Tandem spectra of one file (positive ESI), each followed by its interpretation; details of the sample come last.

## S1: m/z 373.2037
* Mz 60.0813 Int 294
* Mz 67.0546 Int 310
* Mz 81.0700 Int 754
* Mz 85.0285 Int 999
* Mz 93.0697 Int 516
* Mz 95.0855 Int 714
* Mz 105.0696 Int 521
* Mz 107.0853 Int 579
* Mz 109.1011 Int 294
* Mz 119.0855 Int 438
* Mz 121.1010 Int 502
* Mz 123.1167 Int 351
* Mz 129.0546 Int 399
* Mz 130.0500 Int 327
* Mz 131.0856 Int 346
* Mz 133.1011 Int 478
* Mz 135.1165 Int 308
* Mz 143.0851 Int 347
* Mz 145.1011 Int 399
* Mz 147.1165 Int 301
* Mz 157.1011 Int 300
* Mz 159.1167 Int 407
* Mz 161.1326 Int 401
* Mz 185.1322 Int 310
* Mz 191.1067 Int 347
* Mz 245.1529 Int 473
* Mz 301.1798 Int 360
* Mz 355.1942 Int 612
Formula only (level 4): ion C19H33O5S+; adduct uncertain. tR 4.0 min.
Peak formulas, by exact mass: 355.1942 = C19H31O4S+ (H2O lost); 301.1798 = C19H25O3+ (H8O2S lost); 245.1529 = C16H21O2+; 191.1067 = C12H15O2+; 185.1322 = C14H17+; 161.1326 = C12H17+; 159.1167 = C12H15+; 157.1011 = C12H13+; 147.1165 = C11H15+; 145.1011 = C11H13+; 143.0851 = C11H11+; 135.1165 = C10H15+; 133.1011 = C10H13+; 131.0856 = C10H11+; 129.0546 = C6H9O3+; 123.1167 = C9H15+; 121.1010 = C9H13+; 119.0855 = C9H11+; 109.1011 = C8H13+; 107.0853 = C8H11+; 105.0696 = C8H9+; 95.0855 = C7H11+; 93.0697 = C7H9+; 85.0285 = C4H5O2+; 81.0700 = C6H9+; 67.0546 = C5H7+

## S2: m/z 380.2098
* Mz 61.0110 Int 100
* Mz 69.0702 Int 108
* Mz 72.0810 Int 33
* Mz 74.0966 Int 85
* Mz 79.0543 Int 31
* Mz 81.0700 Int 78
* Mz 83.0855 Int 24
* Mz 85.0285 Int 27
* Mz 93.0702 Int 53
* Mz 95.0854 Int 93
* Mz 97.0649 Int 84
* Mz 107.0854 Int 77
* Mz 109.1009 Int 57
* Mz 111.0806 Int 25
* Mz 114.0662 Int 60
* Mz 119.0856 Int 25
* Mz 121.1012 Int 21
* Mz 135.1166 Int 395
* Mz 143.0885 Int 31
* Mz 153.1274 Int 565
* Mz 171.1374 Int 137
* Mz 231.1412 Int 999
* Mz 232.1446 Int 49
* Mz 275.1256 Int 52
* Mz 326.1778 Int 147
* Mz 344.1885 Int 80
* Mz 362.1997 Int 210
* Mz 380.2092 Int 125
Tentative composition C17H34NO6S+. Confidence 0.58. tR 4.1 min.
Peak formulas, by exact mass: 380.2092 = C17H34NO6S+ precursor; 362.1997 = C17H32NO5S+ (H2O lost); 344.1885 = C17H30NO4S+ (2 H2O lost); 326.1778 = C17H28NO3S+ (3 H2O lost); 231.1412 = C12H23O2S+; 171.1374 = C10H19O2+; 153.1274 = C10H17O+; 135.1166 = C10H15+; 109.1009 = C8H13+; 107.0854 = C8H11+; 97.0649 = C6H9O+; 95.0854 = C7H11+; 93.0702 = C7H9+; 81.0700 = C6H9+; 74.0966 = C4H12N+; 69.0702 = C5H9+; 61.0110 = C2H5S+

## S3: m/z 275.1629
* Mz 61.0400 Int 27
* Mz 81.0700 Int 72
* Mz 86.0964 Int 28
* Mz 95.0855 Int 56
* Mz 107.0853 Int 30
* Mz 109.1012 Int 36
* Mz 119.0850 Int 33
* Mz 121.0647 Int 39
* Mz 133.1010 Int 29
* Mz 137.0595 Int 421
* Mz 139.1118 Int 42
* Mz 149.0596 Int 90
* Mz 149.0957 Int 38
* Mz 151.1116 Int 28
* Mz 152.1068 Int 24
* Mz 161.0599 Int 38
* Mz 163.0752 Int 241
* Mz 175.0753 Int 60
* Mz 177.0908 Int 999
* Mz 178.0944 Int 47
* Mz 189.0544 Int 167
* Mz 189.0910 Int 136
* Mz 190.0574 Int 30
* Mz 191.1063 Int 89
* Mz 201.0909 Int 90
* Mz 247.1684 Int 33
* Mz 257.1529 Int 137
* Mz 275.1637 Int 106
Composition C17H23O3+; not identified further. Confidence 1.00. tR 4.1 min.
Candidates for C17H22O3 [M+H]+, with the chance of each: 0.11 CC(C=O)=CCCC1(C)CCc2cc(O)cc(C)c2O1 (in silico); 0.89 not listed
Peak formulas, by exact mass: 275.1637 = C17H23O3+ precursor; 257.1529 = C17H21O2+ (H2O lost); 201.0909 = C13H13O2+ (C4H10O lost); 191.1063 = C12H15O2+ (C5H8O lost); 189.0910 = C12H13O2+ (C5H10O lost); 189.0544 = C11H9O3+ (C6H14 lost); 177.0908 = C11H13O2+ (C6H10O lost); 175.0753 = C11H11O2+; 163.0752 = C10H11O2+; 149.0596 = C9H9O2+; 139.1118 = C9H15O+; 137.0595 = C8H9O2+; 95.0855 = C7H11+; 81.0700 = C6H9+

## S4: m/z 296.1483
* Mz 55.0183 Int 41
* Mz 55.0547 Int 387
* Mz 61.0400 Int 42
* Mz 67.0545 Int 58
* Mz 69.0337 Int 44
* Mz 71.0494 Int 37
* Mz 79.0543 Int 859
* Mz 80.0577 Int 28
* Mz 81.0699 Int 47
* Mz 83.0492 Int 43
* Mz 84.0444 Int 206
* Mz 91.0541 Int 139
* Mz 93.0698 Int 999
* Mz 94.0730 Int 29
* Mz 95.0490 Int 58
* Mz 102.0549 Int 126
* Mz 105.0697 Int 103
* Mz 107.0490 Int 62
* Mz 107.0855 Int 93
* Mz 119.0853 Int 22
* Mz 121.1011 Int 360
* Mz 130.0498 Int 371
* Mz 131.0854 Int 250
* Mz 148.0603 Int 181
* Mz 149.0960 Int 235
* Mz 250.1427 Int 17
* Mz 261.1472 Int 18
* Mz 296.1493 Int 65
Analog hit: FA 10:3 amide of glutamine | [M+H]+ | delta +0.9840 | +O -HN. Likely C15H21NO5, observed as [M+H]+. The formula is firmer than the structure. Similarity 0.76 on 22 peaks. tR 4.1 min.
Peak formulas, by exact mass: 296.1493 = C15H22NO5+ precursor; 149.0960 = C10H13O+; 148.0603 = C5H10NO4+; 131.0854 = C10H11+; 130.0498 = C5H8NO3+; 121.1011 = C9H13+; 119.0853 = C9H11+; 107.0855 = C8H11+; 107.0490 = C7H7O+; 105.0697 = C8H9+; 102.0549 = C4H8NO2+; 95.0490 = C6H7O+; 93.0698 = C7H9+; 91.0541 = C7H7+; 84.0444 = C4H6NO+; 81.0699 = C6H9+; 79.0543 = C6H7+; 67.0545 = C5H7+; 55.0547 = C4H7+; 55.0183 = C3H3O+

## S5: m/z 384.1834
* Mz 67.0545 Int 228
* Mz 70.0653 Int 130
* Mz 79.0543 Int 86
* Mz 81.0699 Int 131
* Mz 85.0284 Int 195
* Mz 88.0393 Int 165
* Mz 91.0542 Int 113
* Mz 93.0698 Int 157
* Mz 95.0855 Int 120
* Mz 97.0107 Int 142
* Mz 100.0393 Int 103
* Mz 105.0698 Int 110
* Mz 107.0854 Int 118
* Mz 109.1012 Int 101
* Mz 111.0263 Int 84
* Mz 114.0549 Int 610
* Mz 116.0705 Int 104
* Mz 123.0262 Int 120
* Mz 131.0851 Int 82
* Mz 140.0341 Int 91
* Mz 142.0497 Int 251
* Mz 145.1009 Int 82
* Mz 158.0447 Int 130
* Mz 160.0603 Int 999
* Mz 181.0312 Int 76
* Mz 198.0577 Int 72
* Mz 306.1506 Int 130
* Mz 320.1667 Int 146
Tentative composition C19H30NO5S+. This ion alone may not settle the call. Confidence 0.62. tR 4.1 min.
Peak formulas, by exact mass: 320.1667 = C18H26NO2S+ (CH2O2 + H2O lost); 198.0577 = C9H12NO2S+; 181.0312 = C9H9O2S+; 160.0603 = C6H10NO4+; 158.0447 = C6H8NO4+; 145.1009 = C11H13+; 142.0497 = C6H8NO3+; 140.0341 = C6H6NO3+; 131.0851 = C10H11+; 123.0262 = C7H7S+; 116.0705 = C5H10NO2+; 114.0549 = C5H8NO2+; 111.0263 = C6H7S+; 109.1012 = C8H13+; 107.0854 = C8H11+; 105.0698 = C8H9+; 100.0393 = C4H6NO2+; 97.0107 = C5H5S+; 95.0855 = C7H11+; 93.0698 = C7H9+; 91.0542 = C7H7+; 88.0393 = C3H6NO2+; 85.0284 = C4H5O2+; 81.0699 = C6H9+; 79.0543 = C6H7+; 70.0653 = C4H8N+; 67.0545 = C5H7+

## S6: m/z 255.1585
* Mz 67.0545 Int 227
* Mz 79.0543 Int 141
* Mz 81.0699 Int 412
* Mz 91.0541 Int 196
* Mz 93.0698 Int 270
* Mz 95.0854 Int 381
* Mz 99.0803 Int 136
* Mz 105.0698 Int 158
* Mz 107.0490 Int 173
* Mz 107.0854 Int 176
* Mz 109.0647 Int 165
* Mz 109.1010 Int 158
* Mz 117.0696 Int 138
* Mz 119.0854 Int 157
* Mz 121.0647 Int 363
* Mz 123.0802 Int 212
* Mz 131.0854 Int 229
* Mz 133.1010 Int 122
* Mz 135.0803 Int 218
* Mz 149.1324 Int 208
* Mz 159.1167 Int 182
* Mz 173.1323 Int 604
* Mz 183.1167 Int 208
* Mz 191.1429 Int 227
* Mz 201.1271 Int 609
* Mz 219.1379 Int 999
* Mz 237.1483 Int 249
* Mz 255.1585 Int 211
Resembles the [M+H-H2O]+ spectrum of FA 18:2;O3 (m/z 311.2217); the precursor differs by -C4H8. Ion formula C14H23O4+. The link is tentative. tR 4.2 min.
Peak formulas, by exact mass: 255.1585 = C14H23O4+ precursor; 237.1483 = C14H21O3+ (H2O lost); 219.1379 = C14H19O2+ (2 H2O lost); 201.1271 = C14H17O+ (3 H2O lost); 183.1167 = C14H15+ (H8O4 lost); 173.1323 = C13H17+ (CH6O4 lost); 159.1167 = C12H15+ (C2H8O4 lost); 149.1324 = C11H17+; 135.0803 = C9H11O+; 133.1010 = C10H13+; 131.0854 = C10H11+; 123.0802 = C8H11O+; 121.0647 = C8H9O+; 119.0854 = C9H11+; 117.0696 = C9H9+; 109.1010 = C8H13+; 109.0647 = C7H9O+; 107.0854 = C8H11+; 107.0490 = C7H7O+; 105.0698 = C8H9+; 95.0854 = C7H11+; 93.0698 = C7H9+; 91.0541 = C7H7+; 81.0699 = C6H9+; 79.0543 = C6H7+; 67.0545 = C5H7+

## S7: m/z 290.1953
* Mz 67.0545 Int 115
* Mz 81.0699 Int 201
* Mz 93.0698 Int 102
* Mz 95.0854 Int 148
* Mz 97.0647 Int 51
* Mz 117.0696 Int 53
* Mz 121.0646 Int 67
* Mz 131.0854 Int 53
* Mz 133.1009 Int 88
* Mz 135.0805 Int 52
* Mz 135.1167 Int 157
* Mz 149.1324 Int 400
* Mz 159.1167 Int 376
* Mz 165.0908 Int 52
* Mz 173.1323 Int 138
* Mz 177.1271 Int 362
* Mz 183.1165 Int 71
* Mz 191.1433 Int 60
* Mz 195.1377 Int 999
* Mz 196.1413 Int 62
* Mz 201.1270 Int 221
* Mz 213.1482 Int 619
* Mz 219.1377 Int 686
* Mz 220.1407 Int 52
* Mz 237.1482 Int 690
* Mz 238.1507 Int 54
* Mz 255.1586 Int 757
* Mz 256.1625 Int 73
Ion C14H28NO5+, likely [M+NH4]+ of C14H24O5; structure open. Confidence 0.99. tR 4.2 min.
Candidates for C14H24O5 [M+NH4]+, with the chance of each: 0.27 8-[5-(carboxymethyl)oxolan-2-yl]octanoic acid, O=C(O)CCCCCCCC1CCC(CC(=O)O)O1; 0.73 not listed
Peak formulas, by exact mass: 255.1586 = C14H23O4+ (H2O + NH3 lost); 237.1482 = C14H21O3+ (2 H2O + NH3 lost); 219.1377 = C14H19O2+ (H9NO3 lost); 213.1482 = C12H21O3+ (C2H7NO2 lost); 201.1270 = C14H17O+ (H11NO4 lost); 195.1377 = C12H19O2+ (C2H9NO3 lost); 191.1433 = C13H19O+ (CH9NO4 lost); 177.1271 = C12H17O+; 173.1323 = C13H17+; 159.1167 = C12H15+; 149.1324 = C11H17+; 135.1167 = C10H15+; 135.0805 = C9H11O+; 133.1009 = C10H13+; 131.0854 = C10H11+; 121.0646 = C8H9O+; 117.0696 = C9H9+; 97.0647 = C6H9O+; 95.0854 = C7H11+; 93.0698 = C7H9+; 81.0699 = C6H9+; 67.0545 = C5H7+

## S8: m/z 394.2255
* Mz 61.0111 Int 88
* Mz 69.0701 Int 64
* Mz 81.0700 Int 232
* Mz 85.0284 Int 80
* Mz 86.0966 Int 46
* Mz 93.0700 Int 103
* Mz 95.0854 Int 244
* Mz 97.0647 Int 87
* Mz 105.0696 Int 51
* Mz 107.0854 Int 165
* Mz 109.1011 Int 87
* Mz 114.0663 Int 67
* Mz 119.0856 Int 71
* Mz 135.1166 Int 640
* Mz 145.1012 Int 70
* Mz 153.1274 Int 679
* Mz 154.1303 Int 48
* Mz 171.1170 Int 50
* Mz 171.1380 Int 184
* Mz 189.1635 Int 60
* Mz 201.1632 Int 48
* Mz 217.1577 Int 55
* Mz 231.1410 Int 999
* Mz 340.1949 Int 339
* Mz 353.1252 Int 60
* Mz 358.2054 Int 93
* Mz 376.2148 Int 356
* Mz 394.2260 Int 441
Tentative composition C18H36NO6S+. Confidence 0.63. tR 4.2 min.
Peak formulas, by exact mass: 394.2260 = C18H36NO6S+ precursor; 376.2148 = C18H34NO5S+ (H2O lost); 358.2054 = C18H32NO4S+ (2 H2O lost); 340.1949 = C18H30NO3S+ (3 H2O lost); 231.1410 = C12H23O2S+; 217.1577 = C15H21O+; 201.1632 = C15H21+; 189.1635 = C14H21+; 171.1380 = C10H19O2+; 171.1170 = C13H15+; 153.1274 = C10H17O+; 145.1012 = C11H13+; 135.1166 = C10H15+; 119.0856 = C9H11+; 109.1011 = C8H13+; 107.0854 = C8H11+; 105.0696 = C8H9+; 97.0647 = C6H9O+; 95.0854 = C7H11+; 93.0700 = C7H9+; 86.0966 = C5H12N+; 85.0284 = C4H5O2+; 81.0700 = C6H9+; 69.0701 = C5H9+; 61.0111 = C2H5S+

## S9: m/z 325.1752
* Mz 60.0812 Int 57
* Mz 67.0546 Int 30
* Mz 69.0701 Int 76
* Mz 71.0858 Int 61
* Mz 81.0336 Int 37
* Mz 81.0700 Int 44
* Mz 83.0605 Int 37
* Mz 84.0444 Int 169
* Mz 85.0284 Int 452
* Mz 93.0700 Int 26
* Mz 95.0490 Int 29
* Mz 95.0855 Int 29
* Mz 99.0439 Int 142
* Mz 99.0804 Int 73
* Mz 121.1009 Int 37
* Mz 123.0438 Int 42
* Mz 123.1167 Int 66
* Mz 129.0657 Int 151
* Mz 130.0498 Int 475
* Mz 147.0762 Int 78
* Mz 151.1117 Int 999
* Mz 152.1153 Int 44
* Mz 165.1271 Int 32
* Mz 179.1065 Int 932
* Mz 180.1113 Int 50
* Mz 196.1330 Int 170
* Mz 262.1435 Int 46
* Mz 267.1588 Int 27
Ion C16H25N2O5+, likely [M+H]+ of C16H24N2O5; structure open. Likely class: Carboxylic acids and derivatives. Confidence 0.96. tR 4.2 min.
Peak formulas, by exact mass: 262.1435 = C15H20NO3+ (CH5NO2 lost); 196.1330 = C11H18NO2+; 179.1065 = C11H15O2+; 151.1117 = C10H15O+; 147.0762 = C5H11N2O3+; 130.0498 = C5H8NO3+; 129.0657 = C5H9N2O2+; 123.1167 = C9H15+; 123.0438 = C7H7O2+; 99.0804 = C6H11O+; 99.0439 = C5H7O2+; 85.0284 = C4H5O2+; 84.0444 = C4H6NO+; 81.0700 = C6H9+; 71.0858 = C5H11+; 69.0701 = C5H9+; 60.0812 = C3H10N+

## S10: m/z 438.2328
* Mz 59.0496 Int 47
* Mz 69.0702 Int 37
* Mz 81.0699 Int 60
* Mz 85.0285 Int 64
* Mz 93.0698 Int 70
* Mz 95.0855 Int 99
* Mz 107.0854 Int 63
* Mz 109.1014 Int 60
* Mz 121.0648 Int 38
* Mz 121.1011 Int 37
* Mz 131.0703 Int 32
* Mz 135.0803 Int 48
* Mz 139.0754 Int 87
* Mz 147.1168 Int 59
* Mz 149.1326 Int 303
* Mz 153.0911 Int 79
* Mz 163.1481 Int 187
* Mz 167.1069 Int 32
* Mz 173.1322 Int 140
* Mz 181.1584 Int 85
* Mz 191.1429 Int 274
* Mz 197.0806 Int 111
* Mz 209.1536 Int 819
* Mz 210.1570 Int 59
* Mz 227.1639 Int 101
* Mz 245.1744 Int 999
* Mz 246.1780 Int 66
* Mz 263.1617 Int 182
Ion C19H36NO10+, likely [M+NH4]+ of C19H32O10; structure open. Confidence 0.98. tR 4.3 min.
Peak formulas, by exact mass: 245.1744 = C13H25O4+; 227.1639 = C13H23O3+; 209.1536 = C13H21O2+; 197.0806 = C10H13O4+; 191.1429 = C13H19O+; 181.1584 = C12H21O+; 173.1322 = C13H17+; 163.1481 = C12H19+; 153.0911 = C9H13O2+; 149.1326 = C11H17+; 147.1168 = C11H15+; 139.0754 = C8H11O2+; 135.0803 = C9H11O+; 109.1014 = C8H13+; 107.0854 = C8H11+; 95.0855 = C7H11+; 93.0698 = C7H9+; 85.0285 = C4H5O2+; 81.0699 = C6H9+; 59.0496 = C3H7O+

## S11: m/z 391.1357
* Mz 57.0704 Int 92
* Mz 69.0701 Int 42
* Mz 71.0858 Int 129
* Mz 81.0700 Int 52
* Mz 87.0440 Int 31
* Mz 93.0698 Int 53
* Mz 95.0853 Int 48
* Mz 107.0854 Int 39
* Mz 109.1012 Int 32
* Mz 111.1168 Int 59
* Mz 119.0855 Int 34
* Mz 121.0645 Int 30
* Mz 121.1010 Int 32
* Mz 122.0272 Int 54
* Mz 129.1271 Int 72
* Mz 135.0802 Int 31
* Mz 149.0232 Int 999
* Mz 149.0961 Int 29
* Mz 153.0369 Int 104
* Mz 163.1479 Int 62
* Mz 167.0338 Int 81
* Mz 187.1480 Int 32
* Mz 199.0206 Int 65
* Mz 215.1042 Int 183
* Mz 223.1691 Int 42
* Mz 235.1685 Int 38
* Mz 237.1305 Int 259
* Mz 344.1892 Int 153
Ion C18H24NaO8+, likely [M+Na]+ of C18H24O8; structure open. Likely class: Organooxygen compounds. Confidence 0.94. tR 4.3 min.
Peak formulas, by exact mass: 223.1691 = C14H23O2+; 215.1042 = C12H16NaO2+; 199.0206 = C6H8NaO6+; 167.0338 = C8H7O4+; 163.1479 = C12H19+; 149.0232 = C8H5O3+; 129.1271 = C8H17O+; 111.1168 = C8H15+; 95.0853 = C7H11+; 93.0698 = C7H9+; 81.0700 = C6H9+; 71.0858 = C5H11+; 69.0701 = C5H9+; 57.0704 = C4H9+

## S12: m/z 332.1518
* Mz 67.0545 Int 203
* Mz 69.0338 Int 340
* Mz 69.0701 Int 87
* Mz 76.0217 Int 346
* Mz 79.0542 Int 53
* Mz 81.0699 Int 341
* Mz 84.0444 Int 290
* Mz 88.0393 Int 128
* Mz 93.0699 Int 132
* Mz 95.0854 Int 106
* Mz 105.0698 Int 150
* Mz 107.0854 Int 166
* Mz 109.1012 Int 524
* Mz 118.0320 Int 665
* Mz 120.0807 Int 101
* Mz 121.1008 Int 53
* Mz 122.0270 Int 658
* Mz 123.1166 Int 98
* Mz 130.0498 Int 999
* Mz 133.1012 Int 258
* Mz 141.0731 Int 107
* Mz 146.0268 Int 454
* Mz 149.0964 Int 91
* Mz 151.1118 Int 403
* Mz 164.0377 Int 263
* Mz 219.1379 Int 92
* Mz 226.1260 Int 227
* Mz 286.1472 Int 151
Ion C15H26NO5S+, likely [M+H]+ of C15H25NO5S; structure open. Likely class: Carboxylic acids and derivatives. Confidence 0.98. tR 4.3 min.
Peak formulas, by exact mass: 286.1472 = C14H24NO3S+ (CH2O2 lost); 226.1260 = C12H20NOS+; 219.1379 = C14H19O2+; 164.0377 = C5H10NO3S+; 151.1118 = C10H15O+; 149.0964 = C10H13O+; 146.0268 = C5H8NO2S+; 141.0731 = C8H13S+; 133.1012 = C10H13+; 130.0498 = C5H8NO3+; 123.1166 = C9H15+; 122.0270 = C3H8NO2S+; 121.1008 = C9H13+; 120.0807 = C8H10N+; 118.0320 = C4H8NOS+; 109.1012 = C8H13+; 107.0854 = C8H11+; 105.0698 = C8H9+; 95.0854 = C7H11+; 93.0699 = C7H9+; 88.0393 = C3H6NO2+; 84.0444 = C4H6NO+; 81.0699 = C6H9+; 79.0542 = C6H7+; 76.0217 = C2H6NS+; 69.0701 = C5H9+; 69.0338 = C4H5O+; 67.0545 = C5H7+

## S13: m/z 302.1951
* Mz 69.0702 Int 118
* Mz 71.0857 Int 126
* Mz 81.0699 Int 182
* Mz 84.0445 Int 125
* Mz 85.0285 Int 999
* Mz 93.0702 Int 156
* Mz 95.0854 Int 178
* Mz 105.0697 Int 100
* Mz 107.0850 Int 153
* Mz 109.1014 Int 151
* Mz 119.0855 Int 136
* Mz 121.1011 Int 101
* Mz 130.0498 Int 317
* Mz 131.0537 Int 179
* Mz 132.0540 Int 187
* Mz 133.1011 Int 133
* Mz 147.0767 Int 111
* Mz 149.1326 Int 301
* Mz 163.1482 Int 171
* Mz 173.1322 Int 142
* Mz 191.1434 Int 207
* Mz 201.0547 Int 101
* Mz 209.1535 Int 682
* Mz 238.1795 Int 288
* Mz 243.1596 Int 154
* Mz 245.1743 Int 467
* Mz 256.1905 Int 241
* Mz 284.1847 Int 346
Ion C15H28NO5+, likely [M+H]+ of C15H27NO5; structure open. Confidence 0.81. tR 4.4 min.
Candidates for C15H27NO5 [M+H]+, with the chance of each: 0.22 O=C(O)CCCCCCCCCCCC(=O)NCC(=O)O (in silico); 0.78 not listed
Peak formulas, by exact mass: 284.1847 = C15H26NO4+ (H2O lost); 256.1905 = C14H26NO3+ (CH2O2 lost); 245.1743 = C13H25O4+ (C2H3NO lost); 243.1596 = C13H23O4+ (C2H5NO lost); 238.1795 = C14H24NO2+ (CH2O2 + H2O lost); 209.1535 = C13H21O2+ (C2H7NO3 lost); 191.1434 = C13H19O+; 173.1322 = C13H17+; 163.1482 = C12H19+; 149.1326 = C11H17+; 133.1011 = C10H13+; 130.0498 = C5H8NO3+; 121.1011 = C9H13+; 119.0855 = C9H11+; 109.1014 = C8H13+; 107.0850 = C8H11+; 105.0697 = C8H9+; 95.0854 = C7H11+; 93.0702 = C7H9+; 85.0285 = C4H5O2+; 84.0445 = C4H6NO+; 81.0699 = C6H9+; 71.0857 = C5H11+; 69.0702 = C5H9+

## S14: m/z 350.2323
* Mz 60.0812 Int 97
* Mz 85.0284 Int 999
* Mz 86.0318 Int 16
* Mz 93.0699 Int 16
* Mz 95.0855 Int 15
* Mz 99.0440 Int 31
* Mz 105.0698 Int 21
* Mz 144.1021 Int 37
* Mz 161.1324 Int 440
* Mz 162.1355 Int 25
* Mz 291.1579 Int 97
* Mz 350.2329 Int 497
Composition C20H32NO4+; not identified further. Likely class: Fatty Acyls. Confidence 1.00. tR 4.4 min.
Peak formulas, by exact mass: 350.2329 = C20H32NO4+ precursor; 291.1579 = C17H23O4+ (C3H9N lost); 161.1324 = C12H17+; 85.0284 = C4H5O2+; 60.0812 = C3H10N+

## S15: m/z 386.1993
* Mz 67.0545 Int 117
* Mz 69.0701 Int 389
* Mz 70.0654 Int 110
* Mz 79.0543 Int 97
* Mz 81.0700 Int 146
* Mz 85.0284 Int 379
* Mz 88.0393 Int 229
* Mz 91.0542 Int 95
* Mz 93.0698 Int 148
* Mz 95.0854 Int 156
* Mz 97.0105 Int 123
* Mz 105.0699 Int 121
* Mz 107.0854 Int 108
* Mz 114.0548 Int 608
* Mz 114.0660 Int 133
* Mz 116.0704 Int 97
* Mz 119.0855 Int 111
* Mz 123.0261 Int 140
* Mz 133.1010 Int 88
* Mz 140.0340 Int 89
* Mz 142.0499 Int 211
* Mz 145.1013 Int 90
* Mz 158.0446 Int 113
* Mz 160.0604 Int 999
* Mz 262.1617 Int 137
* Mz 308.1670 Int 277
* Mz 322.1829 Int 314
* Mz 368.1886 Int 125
Tentative composition C19H32NO5S+. Confidence 0.81. tR 4.4 min.
Peak formulas, by exact mass: 368.1886 = C19H30NO4S+ (H2O lost); 322.1829 = C18H28NO2S+ (CH2O2 + H2O lost); 308.1670 = C17H26NO2S+ (C2H6O3 lost); 262.1617 = C16H24NS+; 160.0604 = C6H10NO4+; 158.0446 = C6H8NO4+; 145.1013 = C11H13+; 142.0499 = C6H8NO3+; 140.0340 = C6H6NO3+; 133.1010 = C10H13+; 123.0261 = C7H7S+; 119.0855 = C9H11+; 116.0704 = C5H10NO2+; 114.0548 = C5H8NO2+; 107.0854 = C8H11+; 105.0699 = C8H9+; 97.0105 = C5H5S+; 95.0854 = C7H11+; 93.0698 = C7H9+; 91.0542 = C7H7+; 88.0393 = C3H6NO2+; 85.0284 = C4H5O2+; 81.0700 = C6H9+; 79.0543 = C6H7+; 70.0654 = C4H8N+; 69.0701 = C5H9+; 67.0545 = C5H7+

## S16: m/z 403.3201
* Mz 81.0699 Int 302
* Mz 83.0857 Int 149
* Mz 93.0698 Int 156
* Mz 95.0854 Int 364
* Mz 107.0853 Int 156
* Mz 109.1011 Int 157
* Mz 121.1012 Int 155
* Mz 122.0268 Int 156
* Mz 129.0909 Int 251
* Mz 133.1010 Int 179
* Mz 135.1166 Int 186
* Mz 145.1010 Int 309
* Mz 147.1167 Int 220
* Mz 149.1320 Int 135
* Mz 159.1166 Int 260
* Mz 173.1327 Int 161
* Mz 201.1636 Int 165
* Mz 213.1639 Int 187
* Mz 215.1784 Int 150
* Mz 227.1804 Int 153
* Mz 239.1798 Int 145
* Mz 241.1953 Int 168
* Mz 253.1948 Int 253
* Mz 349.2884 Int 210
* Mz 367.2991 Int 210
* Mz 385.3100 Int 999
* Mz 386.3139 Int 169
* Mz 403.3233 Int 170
Composition C26H43O3+; not identified further. Likely class: Steroids and steroid derivatives. Confidence 1.00. tR 4.5 min.
Peak formulas, by exact mass: 403.3233 = C26H43O3+ precursor; 385.3100 = C26H41O2+ (H2O lost); 367.2991 = C26H39O+ (2 H2O lost); 349.2884 = C26H37+ (3 H2O lost); 241.1953 = C18H25+; 215.1784 = C16H23+; 213.1639 = C16H21+; 201.1636 = C15H21+; 173.1327 = C13H17+; 159.1166 = C12H15+; 149.1320 = C11H17+; 147.1167 = C11H15+; 145.1010 = C11H13+; 135.1166 = C10H15+; 133.1010 = C10H13+; 129.0909 = C7H13O2+; 121.1012 = C9H13+; 109.1011 = C8H13+; 107.0853 = C8H11+; 95.0854 = C7H11+; 93.0698 = C7H9+; 83.0857 = C6H11+; 81.0699 = C6H9+

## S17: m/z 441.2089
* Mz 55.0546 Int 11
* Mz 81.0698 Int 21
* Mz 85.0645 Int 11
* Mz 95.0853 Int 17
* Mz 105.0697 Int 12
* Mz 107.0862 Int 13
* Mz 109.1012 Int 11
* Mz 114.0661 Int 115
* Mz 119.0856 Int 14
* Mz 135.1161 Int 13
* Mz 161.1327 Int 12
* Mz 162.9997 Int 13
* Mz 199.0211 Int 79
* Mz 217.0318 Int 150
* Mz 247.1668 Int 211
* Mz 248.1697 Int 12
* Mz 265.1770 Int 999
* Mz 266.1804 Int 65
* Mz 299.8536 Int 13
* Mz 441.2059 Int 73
Ion C20H34NaO9+, likely [M+Na]+ of C20H34O9; structure open. Confidence 0.96. tR 4.5 min.
Peak formulas, by exact mass: 441.2059 = C20H34NaO9+ precursor; 265.1770 = C14H26NaO3+; 247.1668 = C14H24NaO2+; 217.0318 = C6H10NaO7+; 199.0211 = C6H8NaO6+

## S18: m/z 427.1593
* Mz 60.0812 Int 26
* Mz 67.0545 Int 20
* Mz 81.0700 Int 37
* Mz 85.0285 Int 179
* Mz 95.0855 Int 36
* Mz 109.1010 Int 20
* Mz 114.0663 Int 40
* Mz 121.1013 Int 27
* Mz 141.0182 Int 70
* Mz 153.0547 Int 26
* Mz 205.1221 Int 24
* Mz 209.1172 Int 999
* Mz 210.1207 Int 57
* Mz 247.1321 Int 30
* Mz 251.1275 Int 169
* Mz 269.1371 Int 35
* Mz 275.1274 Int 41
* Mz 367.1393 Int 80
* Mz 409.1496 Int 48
Composition C20H27O10+; not identified further. Confidence 0.98. tR 4.6 min.
Peak formulas, by exact mass: 409.1496 = C20H25O9+ (H2O lost); 367.1393 = C18H23O8+ (C2H4O2 lost); 275.1274 = C16H19O4+; 251.1275 = C14H19O4+; 209.1172 = C12H17O3+; 141.0182 = C6H5O4+; 85.0285 = C4H5O2+

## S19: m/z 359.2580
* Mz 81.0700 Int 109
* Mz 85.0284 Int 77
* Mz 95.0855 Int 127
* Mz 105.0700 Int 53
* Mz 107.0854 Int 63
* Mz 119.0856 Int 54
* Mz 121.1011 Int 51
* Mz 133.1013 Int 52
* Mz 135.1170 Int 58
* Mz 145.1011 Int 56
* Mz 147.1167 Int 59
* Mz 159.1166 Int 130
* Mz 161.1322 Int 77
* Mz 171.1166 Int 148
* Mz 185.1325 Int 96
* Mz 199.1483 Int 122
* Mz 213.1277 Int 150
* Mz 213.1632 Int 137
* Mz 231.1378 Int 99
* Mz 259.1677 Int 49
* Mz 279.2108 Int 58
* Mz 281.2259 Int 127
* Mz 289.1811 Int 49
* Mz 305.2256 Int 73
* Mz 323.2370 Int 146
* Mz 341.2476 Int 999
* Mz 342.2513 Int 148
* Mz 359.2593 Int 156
Composition C23H35O3+; not identified further. Likely class: Steroids and steroid derivatives. Confidence 1.00. tR 4.6 min.
Peak formulas, by exact mass: 359.2593 = C23H35O3+ precursor; 341.2476 = C23H33O2+ (H2O lost); 323.2370 = C23H31O+ (2 H2O lost); 305.2256 = C23H29+ (3 H2O lost); 281.2259 = C21H29+ (C2H6O3 lost); 279.2108 = C21H27+ (C2H8O3 lost); 231.1378 = C15H19O2+; 213.1632 = C16H21+; 213.1277 = C15H17O+; 199.1483 = C15H19+; 185.1325 = C14H17+; 171.1166 = C13H15+; 161.1322 = C12H17+; 159.1166 = C12H15+; 147.1167 = C11H15+; 145.1011 = C11H13+; 135.1170 = C10H15+; 133.1013 = C10H13+; 121.1011 = C9H13+; 119.0856 = C9H11+; 107.0854 = C8H11+; 105.0700 = C8H9+; 95.0855 = C7H11+; 85.0284 = C4H5O2+; 81.0700 = C6H9+

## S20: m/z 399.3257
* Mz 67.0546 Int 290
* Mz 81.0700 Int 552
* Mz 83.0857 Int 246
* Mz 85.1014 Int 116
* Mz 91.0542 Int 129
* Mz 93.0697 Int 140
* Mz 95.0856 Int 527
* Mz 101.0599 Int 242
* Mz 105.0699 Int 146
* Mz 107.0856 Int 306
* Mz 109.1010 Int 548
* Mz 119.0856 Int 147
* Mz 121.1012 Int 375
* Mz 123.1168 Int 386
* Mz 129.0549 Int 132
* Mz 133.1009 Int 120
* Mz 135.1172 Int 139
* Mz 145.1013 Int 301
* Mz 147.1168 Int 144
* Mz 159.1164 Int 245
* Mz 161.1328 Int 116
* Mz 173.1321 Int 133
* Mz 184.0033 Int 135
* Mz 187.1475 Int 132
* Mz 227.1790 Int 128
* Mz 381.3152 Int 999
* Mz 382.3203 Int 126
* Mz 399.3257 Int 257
Composition C27H43O2+; not identified further. Likely class: Steroids and steroid derivatives. Confidence 1.00. tR 4.7 min.
Peak formulas, by exact mass: 399.3257 = C27H43O2+ precursor; 381.3152 = C27H41O+ (H2O lost); 227.1790 = C17H23+; 187.1475 = C14H19+; 173.1321 = C13H17+; 161.1328 = C12H17+; 159.1164 = C12H15+; 147.1168 = C11H15+; 145.1013 = C11H13+; 135.1172 = C10H15+; 133.1009 = C10H13+; 123.1168 = C9H15+; 121.1012 = C9H13+; 119.0856 = C9H11+; 109.1010 = C8H13+; 107.0856 = C8H11+; 105.0699 = C8H9+; 101.0599 = C5H9O2+; 95.0856 = C7H11+; 93.0697 = C7H9+; 91.0542 = C7H7+; 85.1014 = C6H13+; 83.0857 = C6H11+; 81.0700 = C6H9+; 67.0546 = C5H7+

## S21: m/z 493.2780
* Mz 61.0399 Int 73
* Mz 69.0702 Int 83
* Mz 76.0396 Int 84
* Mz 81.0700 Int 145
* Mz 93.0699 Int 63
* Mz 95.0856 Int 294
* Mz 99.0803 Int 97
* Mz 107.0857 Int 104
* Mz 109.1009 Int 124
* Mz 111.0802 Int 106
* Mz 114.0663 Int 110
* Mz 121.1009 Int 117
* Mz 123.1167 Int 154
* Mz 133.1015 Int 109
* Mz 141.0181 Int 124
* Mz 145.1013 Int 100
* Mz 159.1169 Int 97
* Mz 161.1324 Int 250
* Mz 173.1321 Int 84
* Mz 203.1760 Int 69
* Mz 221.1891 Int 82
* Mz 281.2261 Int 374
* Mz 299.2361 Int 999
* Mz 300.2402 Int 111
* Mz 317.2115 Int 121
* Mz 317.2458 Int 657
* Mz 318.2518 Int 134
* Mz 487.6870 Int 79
Composition C27H41O8+; not identified further. Likely class: Steroids and steroid derivatives. Confidence 0.99. tR 4.7 min.
Peak formulas, by exact mass: 317.2115 = C20H29O3+; 299.2361 = C21H31O+; 281.2261 = C21H29+; 221.1891 = C15H25O+; 173.1321 = C13H17+; 161.1324 = C12H17+; 159.1169 = C12H15+; 145.1013 = C11H13+; 141.0181 = C6H5O4+; 133.1015 = C10H13+; 123.1167 = C9H15+; 121.1009 = C9H13+; 111.0802 = C7H11O+; 109.1009 = C8H13+; 107.0857 = C8H11+; 99.0803 = C6H11O+; 95.0856 = C7H11+; 93.0699 = C7H9+; 81.0700 = C6H9+; 69.0702 = C5H9+

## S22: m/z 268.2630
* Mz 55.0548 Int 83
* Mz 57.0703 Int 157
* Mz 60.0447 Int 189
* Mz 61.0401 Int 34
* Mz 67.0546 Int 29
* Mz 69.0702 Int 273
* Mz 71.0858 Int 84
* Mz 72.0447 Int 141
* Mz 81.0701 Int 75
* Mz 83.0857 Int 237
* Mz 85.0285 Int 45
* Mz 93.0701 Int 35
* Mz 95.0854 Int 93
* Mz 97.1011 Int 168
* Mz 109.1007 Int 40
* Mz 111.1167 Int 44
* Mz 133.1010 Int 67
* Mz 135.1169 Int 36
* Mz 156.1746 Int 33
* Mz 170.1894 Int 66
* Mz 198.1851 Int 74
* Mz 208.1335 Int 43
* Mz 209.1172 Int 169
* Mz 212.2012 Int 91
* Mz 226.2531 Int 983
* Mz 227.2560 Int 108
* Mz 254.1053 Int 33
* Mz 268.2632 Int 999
Tentative composition C17H34NO+. Confidence 0.83. tR 4.7 min.
Peak formulas, by exact mass: 268.2632 = C17H34NO+ precursor; 226.2531 = C15H32N+ (C2H2O lost); 212.2012 = C13H26NO+ (C4H8 lost); 198.1851 = C12H24NO+ (C5H10 lost); 170.1894 = C11H24N+ (C6H10O lost); 133.1010 = C10H13+; 111.1167 = C8H15+; 109.1007 = C8H13+; 97.1011 = C7H13+; 95.0854 = C7H11+; 83.0857 = C6H11+; 81.0701 = C6H9+; 72.0447 = C3H6NO+; 71.0858 = C5H11+; 69.0702 = C5H9+; 60.0447 = C2H6NO+; 57.0703 = C4H9+; 55.0548 = C4H7+

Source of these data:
Species: Homo sapiens
Acquired on: Q Exactive
Sample metadata: clinical group: type 1 diabetes, overweight; material: urine; method: C18 RP-UHPLC, positive mode, Q Exactive
Project: IIN - Seed Urine Data
